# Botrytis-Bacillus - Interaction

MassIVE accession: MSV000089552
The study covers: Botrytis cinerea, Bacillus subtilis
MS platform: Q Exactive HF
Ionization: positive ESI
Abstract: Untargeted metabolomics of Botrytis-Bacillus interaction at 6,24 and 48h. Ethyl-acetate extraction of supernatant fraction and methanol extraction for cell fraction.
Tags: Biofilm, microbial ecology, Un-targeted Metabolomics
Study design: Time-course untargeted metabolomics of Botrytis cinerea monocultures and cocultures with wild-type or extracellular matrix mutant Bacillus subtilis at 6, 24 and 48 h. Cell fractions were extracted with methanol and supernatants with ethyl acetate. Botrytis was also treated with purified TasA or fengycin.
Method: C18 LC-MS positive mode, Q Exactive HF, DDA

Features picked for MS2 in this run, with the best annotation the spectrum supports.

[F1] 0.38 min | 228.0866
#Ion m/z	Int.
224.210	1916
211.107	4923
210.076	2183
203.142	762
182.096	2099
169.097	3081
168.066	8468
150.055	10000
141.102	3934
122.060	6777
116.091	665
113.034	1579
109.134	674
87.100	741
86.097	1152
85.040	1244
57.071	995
Likely formula C10H13NO5 ([M+H]+, ion C10H14NO5+). Confidence 0.96.
Peak formulas, by exact mass: 57.071 = C4H9+; 122.060 = C7H8NO+; 150.055 = C8H8NO2+ (C2H6O3 lost); 168.066 = C8H10NO3+ (C2H4O2 lost); 210.076 = C10H12NO4+ (H2O lost)

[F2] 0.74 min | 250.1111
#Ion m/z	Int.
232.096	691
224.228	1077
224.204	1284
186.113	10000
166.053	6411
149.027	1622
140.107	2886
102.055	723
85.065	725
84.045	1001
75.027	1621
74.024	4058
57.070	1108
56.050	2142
Likely formula C10H19NO4S ([M+H]+, ion C10H20NO4S+). Class: Carboxylic acids and derivatives. Confidence 0.99.
Candidates for C10H19NO4S [M+H]+, with the chance of each: CCCCC(=O)NC(CCS(C)=O)C(=O)O (in silico), p=0.12; other, p=0.88
Peak formulas, by exact mass: 56.050 = C3H6N+; 57.070 = C4H9+; 74.024 = C2H4NO2+; 84.045 = C4H6NO+; 85.065 = C5H9O+; 102.055 = C4H8NO2+; 140.107 = C8H14NO+; 149.027 = C5H9O3S+; 166.053 = C5H12NO3S+ (C5H8O lost); 186.113 = C9H16NO3+ (CH4OS lost)

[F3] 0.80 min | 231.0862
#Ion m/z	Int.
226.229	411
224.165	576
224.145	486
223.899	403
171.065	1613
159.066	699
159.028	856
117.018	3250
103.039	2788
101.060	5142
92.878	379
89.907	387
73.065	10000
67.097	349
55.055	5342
Tentative composition C10H15O6+. Confidence 0.81.
Peak formulas, by exact mass: 55.055 = C4H7+; 73.065 = C4H9O+; 101.060 = C5H9O2+; 103.039 = C4H7O3+; 117.018 = C4H5O4+; 159.028 = C6H7O5+ (C4H8O lost); 159.066 = C7H11O4+ (C3H4O2 lost); 171.065 = C8H11O4+ (C2H4O2 lost)

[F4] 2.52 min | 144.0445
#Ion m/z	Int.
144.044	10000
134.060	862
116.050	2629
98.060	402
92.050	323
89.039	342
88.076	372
Composition C9H6NO+; not identified further. Confidence 1.00.
Peak formulas, by exact mass: 89.039 = C7H5+ (C2HNO lost); 116.050 = C8H6N+ (CO lost); 144.044 = C9H6NO+ precursor

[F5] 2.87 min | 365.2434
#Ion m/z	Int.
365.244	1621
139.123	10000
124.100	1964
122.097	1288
Composition C20H33N2O4+; not identified further. Confidence 0.93.
Peak formulas, by exact mass: 122.097 = C8H12N+; 139.123 = C8H15N2+; 365.244 = C20H33N2O4+ precursor

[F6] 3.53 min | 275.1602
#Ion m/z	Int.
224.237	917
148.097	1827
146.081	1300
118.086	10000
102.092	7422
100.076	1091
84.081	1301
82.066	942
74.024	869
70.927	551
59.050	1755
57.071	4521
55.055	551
Composition C12H23N2O5+; not identified further. Class: Carboxylic acids and derivatives. Confidence 1.00.
Peak formulas, by exact mass: 55.055 = C4H7+; 57.071 = C4H9+; 59.050 = C3H7O+; 74.024 = C2H4NO2+; 82.066 = C5H8N+; 84.081 = C5H10N+; 100.076 = C5H10NO+; 102.092 = C5H12NO+; 118.086 = C5H12NO2+; 146.081 = C6H12NO3+; 148.097 = C6H14NO3+

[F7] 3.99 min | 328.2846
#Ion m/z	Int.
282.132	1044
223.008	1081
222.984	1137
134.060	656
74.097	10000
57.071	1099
Composition C19H38NO3+; not identified further. Confidence 1.00.
Peak formulas, by exact mass: 57.071 = C4H9+; 74.097 = C4H12N+

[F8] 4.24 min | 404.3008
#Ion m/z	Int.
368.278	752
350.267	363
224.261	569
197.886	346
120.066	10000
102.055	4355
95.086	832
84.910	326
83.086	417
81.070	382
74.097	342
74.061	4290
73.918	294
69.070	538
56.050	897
Likely formula C21H41NO6 ([M+H]+, ion C21H42NO6+). Confidence 0.98.
Peak formulas, by exact mass: 56.050 = C3H6N+; 69.070 = C5H9+; 74.061 = C3H8NO+; 83.086 = C6H11+; 95.086 = C7H11+; 102.055 = C4H8NO2+; 120.066 = C4H10NO3+

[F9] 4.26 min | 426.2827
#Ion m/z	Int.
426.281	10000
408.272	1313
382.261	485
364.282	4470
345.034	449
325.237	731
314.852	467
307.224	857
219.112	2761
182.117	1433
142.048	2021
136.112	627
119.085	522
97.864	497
Likely formula C21H41NO6 ([M+Na]+, ion C21H41NNaO6+). Confidence 0.92.
Peak formulas, by exact mass: 119.085 = C9H11+; 136.112 = C9H14N+; 142.048 = C4H9NNaO3+; 182.117 = C10H16NO2+; 307.224 = C17H32NaO3+; 325.237 = C19H33O4+; 364.282 = C20H39NNaO3+ (CH2O3 lost); 408.272 = C21H39NNaO5+ (H2O lost); 426.281 = C21H41NNaO6+ precursor

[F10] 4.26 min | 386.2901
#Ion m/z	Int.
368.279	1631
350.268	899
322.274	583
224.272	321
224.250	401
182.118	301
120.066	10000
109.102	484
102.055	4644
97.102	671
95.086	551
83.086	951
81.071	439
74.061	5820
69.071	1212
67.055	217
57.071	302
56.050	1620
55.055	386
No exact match. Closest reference: 3-hydroxyhexadecanoyl threonine, CCCCCCCCCCCCCC(O)CC(=O)NC(C(=O)O)C(C)O ([M+H]+ 374.2901), shifted by +12.0000 (+C). That gives C21H39NO5 ([M+H]+).
Peak formulas, by exact mass: 55.055 = C4H7+; 56.050 = C3H6N+; 57.071 = C4H9+; 67.055 = C5H7+; 69.071 = C5H9+; 74.061 = C3H8NO+; 81.071 = C6H9+; 83.086 = C6H11+; 95.086 = C7H11+; 97.102 = C7H13+; 102.055 = C4H8NO2+; 109.102 = C8H13+; 120.066 = C4H10NO3+; 322.274 = C20H36NO2+ (CH2O2 + H2O lost)

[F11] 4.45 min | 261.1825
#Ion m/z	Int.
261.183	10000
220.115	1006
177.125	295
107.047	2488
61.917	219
Composition C15H26NaO2+; not identified further. Confidence 0.90.
Peak formulas, by exact mass: 107.047 = C5H8NaO+; 177.125 = C10H18NaO+ (C5H8O lost); 261.183 = C15H26NaO2+ precursor

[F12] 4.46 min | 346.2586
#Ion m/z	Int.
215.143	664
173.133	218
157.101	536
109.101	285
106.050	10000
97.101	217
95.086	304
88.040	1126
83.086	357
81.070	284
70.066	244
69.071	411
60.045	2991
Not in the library, but it fragments like 3-hydroxyhexadecanoyl serine (CCCCCCCCCCCCCC(O)CC(=O)NC(CO)C(=O)O) offset by -14.0157 = -CH2. Formula C18H35NO5, [M+H]+. Most simply one CH2 fewer (demethylated form or lower homolog), position undetermined. The link is tentative.
Peak formulas, by exact mass: 60.045 = C2H6NO+; 69.071 = C5H9+; 81.070 = C6H9+; 83.086 = C6H11+; 88.040 = C3H6NO2+; 95.086 = C7H11+; 97.101 = C7H13+; 106.050 = C3H8NO3+; 109.101 = C8H13+

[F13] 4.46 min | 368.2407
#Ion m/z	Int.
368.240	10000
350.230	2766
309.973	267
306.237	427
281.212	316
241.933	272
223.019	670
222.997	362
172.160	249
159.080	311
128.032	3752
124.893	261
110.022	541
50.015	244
Likely formula C18H35NO5 ([M+Na]+, ion C18H35NNaO5+). Confidence 0.96.
Peak formulas, by exact mass: 110.022 = C3H5NNaO2+; 128.032 = C3H7NNaO3+; 159.080 = C11H11O+; 281.212 = C17H29O3+ (CH6NNaO2 lost); 350.230 = C18H33NNaO4+ (H2O lost); 368.240 = C18H35NNaO5+ precursor

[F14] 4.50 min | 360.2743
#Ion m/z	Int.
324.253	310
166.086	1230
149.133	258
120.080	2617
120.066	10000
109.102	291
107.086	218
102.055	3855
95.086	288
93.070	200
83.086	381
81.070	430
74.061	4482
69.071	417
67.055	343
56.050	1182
Likely formula C19H37NO5 ([M+H]+, ion C19H38NO5+). Class: Carboxylic acids and derivatives. Confidence 0.97.
Candidates for C19H37NO5 [M+H]+, with the chance of each: CC(O)C(NC(=O)CCCCCCCCCCCCCCO)C(=O)O (in silico), p=0.14; CCCCCCC(O)CCCCCCCC(=O)NC(C(=O)O)C(C)O (in silico), p=0.05; other, p=0.81
Peak formulas, by exact mass: 56.050 = C3H6N+; 69.071 = C5H9+; 74.061 = C3H8NO+; 81.070 = C6H9+; 102.055 = C4H8NO2+; 120.066 = C4H10NO3+; 120.080 = C8H10N+; 166.086 = C9H12NO2+

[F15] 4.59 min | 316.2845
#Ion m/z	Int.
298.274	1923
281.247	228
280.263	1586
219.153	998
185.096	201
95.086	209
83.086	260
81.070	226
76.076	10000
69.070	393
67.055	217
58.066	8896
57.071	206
Likely formula C18H37NO3 ([M+H]+, ion C18H38NO3+). Class: Fatty Acyls. Confidence 0.99.
Candidates for C18H37NO3 [M+H]+, with the chance of each: CC(O)CNC(=O)CCCCCCCCCCCCCCO (in silico), p=0.14; other, p=0.86
Peak formulas, by exact mass: 58.066 = C3H8N+; 76.076 = C3H10NO+; 280.263 = C18H34NO+ (2 H2O lost)

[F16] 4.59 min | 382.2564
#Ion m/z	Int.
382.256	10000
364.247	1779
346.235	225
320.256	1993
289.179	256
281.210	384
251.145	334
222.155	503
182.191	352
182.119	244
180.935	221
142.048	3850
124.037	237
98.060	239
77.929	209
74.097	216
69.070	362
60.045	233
Likely formula C19H37NO5 ([M+Na]+, ion C19H37NNaO5+). Class: Carboxylic acids and derivatives. Confidence 0.96.
Candidates for C19H37NO5 [M+Na]+, with the chance of each: CCCCCCCCCCCCC(O)CC(=O)NC(C(=O)O)C(C)O (in silico), p=0.14; other, p=0.86
Peak formulas, by exact mass: 60.045 = C2H6NO+; 69.070 = C5H9+; 74.097 = C4H12N+; 98.060 = C5H8NO+; 124.037 = C4H7NNaO2+; 142.048 = C4H9NNaO3+; 182.191 = C12H24N+; 281.210 = C15H30NaO3+; 320.256 = C18H35NNaO2+ (CH2O3 lost); 364.247 = C19H35NNaO4+ (H2O lost); 382.256 = C19H37NNaO5+ precursor

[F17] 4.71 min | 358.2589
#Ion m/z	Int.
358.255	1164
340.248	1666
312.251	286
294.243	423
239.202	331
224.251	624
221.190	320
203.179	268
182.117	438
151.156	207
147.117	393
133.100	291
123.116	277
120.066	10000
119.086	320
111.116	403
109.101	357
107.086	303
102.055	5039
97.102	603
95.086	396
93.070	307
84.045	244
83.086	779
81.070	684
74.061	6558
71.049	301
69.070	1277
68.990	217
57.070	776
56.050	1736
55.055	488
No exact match. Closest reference: 3-hydroxytetradecanoyl threonine, CCCCCCCCCCCC(O)CC(=O)NC(C(=O)O)C(C)O ([M+H]+ 346.2588), shifted by +12.0000 (+C). Likely C19H35NO5, observed as [M+H]+.
Peak formulas, by exact mass: 55.055 = C4H7+; 56.050 = C3H6N+; 57.070 = C4H9+; 69.070 = C5H9+; 74.061 = C3H8NO+; 81.070 = C6H9+; 83.086 = C6H11+; 84.045 = C4H6NO+; 93.070 = C7H9+; 95.086 = C7H11+; 97.102 = C7H13+; 102.055 = C4H8NO2+; 107.086 = C8H11+; 109.101 = C8H13+; 111.116 = C8H15+; 119.086 = C9H11+; 120.066 = C4H10NO3+; 123.116 = C9H15+; 147.117 = C11H15+; 221.190 = C15H25O+; 294.243 = C18H32NO2+ (CH2O2 + H2O lost)

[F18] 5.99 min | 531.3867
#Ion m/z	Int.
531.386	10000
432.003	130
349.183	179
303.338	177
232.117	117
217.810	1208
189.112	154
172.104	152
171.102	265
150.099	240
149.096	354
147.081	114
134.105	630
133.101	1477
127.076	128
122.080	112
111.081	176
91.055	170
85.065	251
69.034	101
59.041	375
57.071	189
Likely formula C27H56O8 ([M+Na]+, ion C27H56NaO8+). Class: Organooxygen compounds. Another ion of the same compound would help confirm this. Confidence 0.92.
Peak formulas, by exact mass: 57.071 = C4H9+; 69.034 = C4H5O+; 85.065 = C5H9O+; 91.055 = C7H7+; 111.081 = C7H11O+; 127.076 = C7H11O2+; 133.101 = C10H13+; 147.081 = C10H11O+; 149.096 = C10H13O+; 171.102 = C9H15O3+; 189.112 = C9H17O4+; 349.183 = C14H30NaO8+; 531.386 = C27H56NaO8+ precursor

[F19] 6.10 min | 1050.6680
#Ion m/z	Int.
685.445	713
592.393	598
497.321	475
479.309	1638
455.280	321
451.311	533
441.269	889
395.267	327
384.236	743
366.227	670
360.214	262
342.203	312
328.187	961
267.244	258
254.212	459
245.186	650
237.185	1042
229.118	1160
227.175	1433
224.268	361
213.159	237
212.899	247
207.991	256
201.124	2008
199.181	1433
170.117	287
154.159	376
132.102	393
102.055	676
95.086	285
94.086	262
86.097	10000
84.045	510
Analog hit: Surfactin A | CC(C)CCCCCCCC1CC(=O)NC(CCC(=O)O)C(=O)NC(CC(C)C)C(=O)NC(CC(C)C)C(=O)NC(C(C)C)C(=O)NC(CC(=O)O)C(=O)NC(CC(C)C)C(=O)NC(CC(C)C)C(=O)O1 | [M+H]+ | delta +42.0106 | +C2H2O. Ion C53H92N7O14+, neutral C53H91N7O14. The formula is firmer than the structure.
Peak formulas, by exact mass: 84.045 = C4H6NO+; 86.097 = C5H12N+; 102.055 = C4H8NO2+; 132.102 = C6H14NO2+; 154.159 = C10H20N+; 199.181 = C11H23N2O+; 201.124 = C9H17N2O3+; 229.118 = C10H17N2O4+; 237.185 = C15H25O2+; 245.186 = C12H25N2O3+; 254.212 = C15H28NO2+; 267.244 = C16H31N2O+; 328.187 = C15H26N3O5+; 366.227 = C20H32NO5+; 395.267 = C20H35N4O4+; 479.309 = C21H43N4O8+; 497.321 = C38H41+; 592.393 = C27H54N5O9+; 685.445 = C39H61N2O8+
